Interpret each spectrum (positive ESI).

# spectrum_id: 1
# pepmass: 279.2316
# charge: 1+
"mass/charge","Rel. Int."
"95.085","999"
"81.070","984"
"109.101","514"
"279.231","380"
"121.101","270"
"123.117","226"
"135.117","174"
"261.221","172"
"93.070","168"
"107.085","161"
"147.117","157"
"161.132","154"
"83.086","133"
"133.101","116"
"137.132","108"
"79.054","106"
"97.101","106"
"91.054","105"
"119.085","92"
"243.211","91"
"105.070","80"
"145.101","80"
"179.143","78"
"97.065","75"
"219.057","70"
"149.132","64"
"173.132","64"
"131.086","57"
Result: [M+H]+ of FA 18:3, C18H30O2; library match, given at the level the spectrum supports. Double-bond position and branching are not determined. tR 255 s.
Peaks: 279.231: precursor; 261.221: C18H29O+ (H2O lost); 243.211: C18H27+ (2 H2O lost); 161.132: C12H17+; 149.132: C11H17+; 147.117: C11H15+; 145.101: C11H13+; 137.132: C10H17+; 135.117: C10H15+; 133.101: C10H13+; 131.086: C10H11+; 123.117: C9H15+; 119.085: C9H11+; 109.101: C8H13+; 107.085: C8H11+; 105.070: C8H9+; 97.101: C7H13+; 97.065: C6H9O+; 95.085: C7H11+; 93.070: C7H9+; 91.054: C7H7+; 83.086: C6H11+; 81.070: C6H9+; 79.054: C6H7+

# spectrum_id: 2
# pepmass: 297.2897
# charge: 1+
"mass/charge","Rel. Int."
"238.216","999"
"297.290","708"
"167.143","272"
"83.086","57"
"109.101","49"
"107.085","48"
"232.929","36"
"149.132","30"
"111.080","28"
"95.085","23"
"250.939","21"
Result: The ion is C18H37N2O+. Confidence 1.00. tR 233 s.
Peaks: 297.290: precursor; 238.216: C15H28NO+ (C3H9N lost); 167.143: C11H19O+; 109.101: C8H13+; 107.085: C8H11+; 83.086: C6H11+

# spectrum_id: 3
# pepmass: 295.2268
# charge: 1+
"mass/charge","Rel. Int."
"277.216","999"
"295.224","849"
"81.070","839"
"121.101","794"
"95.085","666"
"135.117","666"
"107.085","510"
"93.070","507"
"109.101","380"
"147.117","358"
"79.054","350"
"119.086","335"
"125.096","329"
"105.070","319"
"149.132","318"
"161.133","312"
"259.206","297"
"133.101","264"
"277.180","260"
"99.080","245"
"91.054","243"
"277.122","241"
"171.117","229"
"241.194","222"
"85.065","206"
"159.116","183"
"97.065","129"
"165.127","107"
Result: Level 3: C18H30O3 | [M+H]+ | FA 18:3;O or isomer. Only the carbons, unsaturation and extra oxygens of the chain are known. tR 267 s.
Peaks: 295.224: precursor; 277.216: C18H29O2+ (H2O lost); 259.206: C18H27O+ (2 H2O lost); 241.194: C18H25+ (3 H2O lost); 165.127: C11H17O+; 161.133: C12H17+; 159.116: C12H15+; 149.132: C11H17+; 147.117: C11H15+; 135.117: C10H15+; 133.101: C10H13+; 119.086: C9H11+; 109.101: C8H13+; 107.085: C8H11+; 105.070: C8H9+; 99.080: C6H11O+; 97.065: C6H9O+; 95.085: C7H11+; 93.070: C7H9+; 91.054: C7H7+; 81.070: C6H9+; 79.054: C6H7+

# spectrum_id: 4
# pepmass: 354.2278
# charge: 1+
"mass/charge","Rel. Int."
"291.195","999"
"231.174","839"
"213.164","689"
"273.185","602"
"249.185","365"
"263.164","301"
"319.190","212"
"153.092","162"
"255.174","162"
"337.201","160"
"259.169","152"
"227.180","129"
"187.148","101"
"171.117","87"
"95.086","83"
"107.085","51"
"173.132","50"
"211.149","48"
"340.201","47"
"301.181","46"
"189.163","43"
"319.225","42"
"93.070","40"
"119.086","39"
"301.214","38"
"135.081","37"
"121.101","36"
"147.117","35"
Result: Ion C19H32NO5+, likely [M+NH4]+ of C19H28O5; structure open. Confidence 0.91. tR 246 s.
Peaks: 337.201: C19H29O5+ (NH3 lost); 319.190: C19H27O4+ (H2O + NH3 lost); 301.181: C19H25O3+ (2 H2O + NH3 lost); 291.195: C18H27O3+ (CH5NO2 lost); 273.185: C18H25O2+ (CH7NO3 lost); 263.164: C16H23O3+ (C3H9NO2 lost); 259.169: C17H23O2+ (C2H9NO3 lost); 255.174: C18H23O+ (CH9NO4 lost); 249.185: C16H25O2+; 231.174: C16H23O+; 227.180: C17H23+; 213.164: C16H21+; 211.149: C16H19+; 189.163: C14H21+; 187.148: C14H19+; 173.132: C13H17+; 171.117: C13H15+; 153.092: C9H13O2+; 107.085: C8H11+; 95.086: C7H11+

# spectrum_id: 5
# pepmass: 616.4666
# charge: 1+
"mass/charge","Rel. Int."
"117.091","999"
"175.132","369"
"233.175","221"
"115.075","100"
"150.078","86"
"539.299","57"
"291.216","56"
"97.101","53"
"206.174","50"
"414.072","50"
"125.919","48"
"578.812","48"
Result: PPG (10), CC(O)COC(C)COC(C)COC(C)COC(C)COC(C)COC(C)COC(C)COC(C)COC(C)CO or a close isomer (C30H62O11, [M+NH4]+). Class: Organooxygen compounds. Confidence 0.91. tR 269 s.
Peaks: 291.216: C15H31O5+; 233.175: C12H25O4+; 206.174: C10H24NO3+; 175.132: C9H19O3+; 117.091: C6H13O2+; 115.075: C6H11O2+; 97.101: C7H13+
Possible structures for C30H62O11 [M+NH4]+ (probability): PPG (10), CC(O)COC(C)COC(C)COC(C)COC(C)COC(C)COC(C)COC(C)COC(C)COC(C)CO, p=0.46; CC(O)COC(C)COC(C)COC(C)COC(C)COCC(C)OCC(C)OCC(C)OCC(C)OCC(C)O, p=0.10; other, p=0.44

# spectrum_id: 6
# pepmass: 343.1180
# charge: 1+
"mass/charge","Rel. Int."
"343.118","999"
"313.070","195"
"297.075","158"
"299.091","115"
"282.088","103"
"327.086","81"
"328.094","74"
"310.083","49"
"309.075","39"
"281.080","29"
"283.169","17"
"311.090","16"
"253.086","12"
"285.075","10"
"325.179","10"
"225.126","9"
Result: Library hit: 7,3',4',5'-tetramethoxyflavone; C19H18O6; [M+H]+; COc1ccc2c(=O)cc(-c3cc(OC)c(OC)c(OC)c3)oc2c1. Alternative with the same formula: zapotin (COc1cccc(OC)c1-c1cc(=O)c2c(OC)c(OC)ccc2o1). tR 264 s.
Peaks: 343.118: precursor; 328.094: C18H16O6+•; 327.086: C18H15O6+ (CH4 lost); 313.070: C17H13O6+ (C2H6 lost); 310.083: C18H14O5+•; 309.075: C18H13O5+ (CH6O lost); 299.091: C17H15O5+ (C2H4O lost); 297.075: C17H13O5+ (C2H6O lost); 285.075: C16H13O5+ (C3H6O lost); 282.088: C17H14O4+•; 281.080: C17H13O4+ (C2H6O2 lost); 253.086: C16H13O3+ (C3H6O3 lost)

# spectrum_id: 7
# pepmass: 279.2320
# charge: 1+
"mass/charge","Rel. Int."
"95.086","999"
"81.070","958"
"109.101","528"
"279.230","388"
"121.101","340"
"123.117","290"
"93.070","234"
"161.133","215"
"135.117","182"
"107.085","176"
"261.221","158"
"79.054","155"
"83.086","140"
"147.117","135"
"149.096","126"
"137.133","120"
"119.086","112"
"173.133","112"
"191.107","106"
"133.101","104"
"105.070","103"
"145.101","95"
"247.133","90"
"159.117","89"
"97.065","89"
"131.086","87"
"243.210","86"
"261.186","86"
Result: The ion is C18H31O2+. Confidence 1.00. tR 276 s.
Peaks: 279.230: precursor; 261.221: C18H29O+ (H2O lost); 243.210: C18H27+ (2 H2O lost); 161.133: C12H17+; 149.096: C10H13O+; 147.117: C11H15+; 145.101: C11H13+; 137.133: C10H17+; 135.117: C10H15+; 133.101: C10H13+; 131.086: C10H11+; 123.117: C9H15+; 119.086: C9H11+; 109.101: C8H13+; 107.085: C8H11+; 105.070: C8H9+; 97.065: C6H9O+; 95.086: C7H11+; 93.070: C7H9+; 83.086: C6H11+; 81.070: C6H9+; 79.054: C6H7+

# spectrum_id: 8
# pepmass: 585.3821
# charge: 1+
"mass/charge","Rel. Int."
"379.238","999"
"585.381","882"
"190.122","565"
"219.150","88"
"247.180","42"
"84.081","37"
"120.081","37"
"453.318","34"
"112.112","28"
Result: No annotation. tR 236 s.

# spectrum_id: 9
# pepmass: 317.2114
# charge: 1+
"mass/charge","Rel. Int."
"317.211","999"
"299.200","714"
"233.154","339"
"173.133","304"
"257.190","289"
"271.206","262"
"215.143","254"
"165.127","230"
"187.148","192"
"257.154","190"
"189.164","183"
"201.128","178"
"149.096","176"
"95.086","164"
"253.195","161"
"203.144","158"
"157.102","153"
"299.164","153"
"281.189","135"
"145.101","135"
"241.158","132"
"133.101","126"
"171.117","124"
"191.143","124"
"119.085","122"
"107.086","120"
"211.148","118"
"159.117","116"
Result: The ion is C20H29O3+. Confidence 1.00. tR 263 s.
Peaks: 317.211: precursor; 299.200: C20H27O2+ (H2O lost); 281.189: C20H25O+ (2 H2O lost); 271.206: C19H27O+ (CH2O2 lost); 257.190: C18H25O+ (C2H4O2 lost); 257.154: C17H21O2+ (C3H8O lost); 253.195: C19H25+ (CH2O2 + H2O lost); 241.158: C17H21O+ (C3H8O2 lost); 233.154: C15H21O2+ (C5H8O lost); 215.143: C15H19O+; 211.148: C16H19+; 203.144: C14H19O+; 201.128: C14H17O+; 191.143: C13H19O+; 189.164: C14H21+; 187.148: C14H19+; 173.133: C13H17+; 171.117: C13H15+; 165.127: C11H17O+; 159.117: C12H15+; 157.102: C12H13+; 149.096: C10H13O+; 145.101: C11H13+; 133.101: C10H13+; 119.085: C9H11+; 107.086: C8H11+; 95.086: C7H11+

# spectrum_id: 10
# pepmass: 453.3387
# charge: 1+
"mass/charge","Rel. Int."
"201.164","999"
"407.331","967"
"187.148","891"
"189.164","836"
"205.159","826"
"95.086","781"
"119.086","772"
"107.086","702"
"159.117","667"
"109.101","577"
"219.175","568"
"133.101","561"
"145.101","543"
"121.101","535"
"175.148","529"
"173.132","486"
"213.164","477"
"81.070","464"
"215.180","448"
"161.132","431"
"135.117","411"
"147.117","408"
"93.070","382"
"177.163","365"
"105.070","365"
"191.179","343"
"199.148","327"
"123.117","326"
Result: The ion is C30H45O3+. Confidence 1.00. tR 278 s.
Peaks: 407.331: C29H43O+ (CH2O2 lost); 219.175: C15H23O+; 215.180: C16H23+; 213.164: C16H21+; 205.159: C14H21O+; 201.164: C15H21+; 199.148: C15H19+; 191.179: C14H23+; 189.164: C14H21+; 187.148: C14H19+; 177.163: C13H21+; 175.148: C13H19+; 173.132: C13H17+; 161.132: C12H17+; 159.117: C12H15+; 147.117: C11H15+; 145.101: C11H13+; 135.117: C10H15+; 133.101: C10H13+; 123.117: C9H15+; 119.086: C9H11+; 109.101: C8H13+; 107.086: C8H11+; 105.070: C8H9+; 95.086: C7H11+; 93.070: C7H9+; 81.070: C6H9+

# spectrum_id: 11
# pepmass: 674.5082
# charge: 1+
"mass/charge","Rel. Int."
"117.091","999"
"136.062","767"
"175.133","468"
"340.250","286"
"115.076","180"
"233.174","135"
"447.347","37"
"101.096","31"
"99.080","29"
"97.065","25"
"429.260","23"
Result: The ion is C33H72NO12+. Class: Organooxygen compounds. Confidence 0.99. tR 285 s.
Peaks: 340.250: C19H34NO4+; 233.174: C12H25O4+; 175.133: C9H19O3+; 117.091: C6H13O2+; 115.076: C6H11O2+

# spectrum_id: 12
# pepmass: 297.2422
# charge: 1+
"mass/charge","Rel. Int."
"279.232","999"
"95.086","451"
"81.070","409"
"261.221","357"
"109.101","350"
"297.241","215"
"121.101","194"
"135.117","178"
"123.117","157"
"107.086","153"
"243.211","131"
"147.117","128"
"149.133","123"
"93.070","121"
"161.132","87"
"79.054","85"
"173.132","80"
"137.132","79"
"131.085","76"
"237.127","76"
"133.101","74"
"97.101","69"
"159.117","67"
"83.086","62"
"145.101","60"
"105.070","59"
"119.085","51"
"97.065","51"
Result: The ion is C18H33O3+. Confidence 1.00. tR 280 s.
Peaks: 297.241: precursor; 279.232: C18H31O2+ (H2O lost); 261.221: C18H29O+ (2 H2O lost); 243.211: C18H27+ (3 H2O lost); 161.132: C12H17+; 159.117: C12H15+; 149.133: C11H17+; 147.117: C11H15+; 145.101: C11H13+; 137.132: C10H17+; 135.117: C10H15+; 133.101: C10H13+; 131.085: C10H11+; 123.117: C9H15+; 119.085: C9H11+; 109.101: C8H13+; 107.086: C8H11+; 105.070: C8H9+; 97.101: C7H13+; 97.065: C6H9O+; 95.086: C7H11+; 93.070: C7H9+; 83.086: C6H11+; 81.070: C6H9+; 79.054: C6H7+

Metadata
Listed for the study as a whole: Pseudomonas, Bacillus, Melon
Mass spectrometer: Q Exactive
Sample metadata: material: soil; treatment: uninoculated control
Study: bacterized plants
